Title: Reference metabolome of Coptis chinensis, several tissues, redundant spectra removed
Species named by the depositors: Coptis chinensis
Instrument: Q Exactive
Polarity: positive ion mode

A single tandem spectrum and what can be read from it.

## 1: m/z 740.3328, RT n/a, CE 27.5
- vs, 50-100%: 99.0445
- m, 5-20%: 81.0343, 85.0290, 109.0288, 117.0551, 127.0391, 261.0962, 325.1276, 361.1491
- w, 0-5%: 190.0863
Tentative composition C32H54NO18+. Confidence 0.84.
Peaks:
- 81.0343 = C5H5O+
- 85.0290 = C4H5O2+
- 99.0445 = C5H7O2+
- 109.0288 = C6H5O2+
- 117.0551 = C5H9O3+
- 127.0391 = C6H7O3+
- 190.0863 = C11H12NO2+
- 261.0962 = C11H17O7+
- 325.1276 = C16H21O7+
- 361.1491 = C16H25O9+
